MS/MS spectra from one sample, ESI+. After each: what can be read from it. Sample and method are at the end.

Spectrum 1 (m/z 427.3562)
LARGE (over 50%) at m/z 165.0911 [C10H13O2+].
MEDIUM (15 to 50%) at m/z 69.0702 [C5H9+].
SMALL (up to 15%) at m/z 81.0700 [C6H9+] 83.0857 [C6H11+] 95.0856 [C7H11+] 97.1012 [C7H13+] 149.0962 [C10H13O+] 163.1121 [C11H15O+] 191.1066 [C12H15O2+] 205.1225 [C13H17O2+].
-> The ion is C29H47O2+. Class: Prenol lipids. Confidence 0.99. Elutes at 478 s.

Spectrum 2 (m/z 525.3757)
LARGE (over 50%) at m/z 525.3760 [C28H54NaO7+ (precursor)].
SMALL (up to 15%) at m/z 57.0703 [C4H9+] 59.0496 [C3H7O+] 71.0858 [C5H11+] 89.0597 133.0859 142.0264 [C6H6O4+•] 171.1380 [C10H19O2+] 199.1691 [C12H23O2+] 227.2007 [C14H27O2+].
-> The ion is C28H54NaO7+. Another ion of the same compound would help confirm this. Confidence 0.91. Elutes at 497 s.

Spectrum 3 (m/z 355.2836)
LARGE (over 50%) at m/z 81.0700 [C6H9+] 95.0855 [C7H11+] 109.1012 [C8H13+].
MEDIUM (15 to 50%) at m/z 67.0546 [C5H7+] 69.0702 [C5H9+] 83.0857 [C6H11+] 97.1012 [C7H13+] 111.1168 [C8H15+] 123.1168 [C9H15+] 137.1325 [C10H17+].
-> The ion is C21H39O4+. Confidence 1.00. Elutes at 473 s.

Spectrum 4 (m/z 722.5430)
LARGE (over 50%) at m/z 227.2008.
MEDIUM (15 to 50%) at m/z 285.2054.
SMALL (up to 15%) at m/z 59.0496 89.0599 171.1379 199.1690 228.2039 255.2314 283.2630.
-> Not annotated. Elutes at 561 s.

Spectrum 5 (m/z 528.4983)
LARGE (over 50%) at m/z 510.4874 [C32H64NO3+ (H2O lost)].
MEDIUM (15 to 50%) at m/z 81.0700 [C6H9+] 83.0855 [C6H11+] 95.0855 [C7H11+] 97.1010 [C7H13+] 109.1010 [C8H13+] 238.2525 [C16H32N+] 256.2625 [C16H34NO+] 492.4755 [C32H62NO2+ (2 H2O lost)].
SMALL (up to 15%) at m/z 60.0448 [C2H6NO+].
-> C32H66NO4+; most likely C32H65NO4 as [M+H]+. No structure assigned. Class: Sphingolipids. Confidence 0.98. Elutes at 563 s.

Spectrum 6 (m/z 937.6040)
LARGE (over 50%) at m/z 81.0701 [C6H9+] 87.0441 [C4H7O2+] 89.0598 [C4H9O2+] 95.0855 [C7H11+].
MEDIUM (15 to 50%) at m/z 67.0546 [C5H7+] 79.0544 [C6H7+] 91.0542 [C7H7+] 93.0699 [C7H9+] 133.0856 937.6103 [C46H90NaO17+ (precursor)].
-> C46H90NaO17+; most likely C46H90O17 as [M+Na]+. No structure assigned. Class: Carboxylic acids and derivatives. Another ion of the same compound would help confirm this. Confidence 0.91. Elutes at 507 s.

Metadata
Sample origin: Homo sapiens
Acquired on: Q Exactive
Study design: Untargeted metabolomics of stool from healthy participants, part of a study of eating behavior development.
Clinical group: healthy
Method: C18 RP-UHPLC, Q Exactive, positive mode
Material: stool
Extract: ethanol-water (9:1)
Dataset: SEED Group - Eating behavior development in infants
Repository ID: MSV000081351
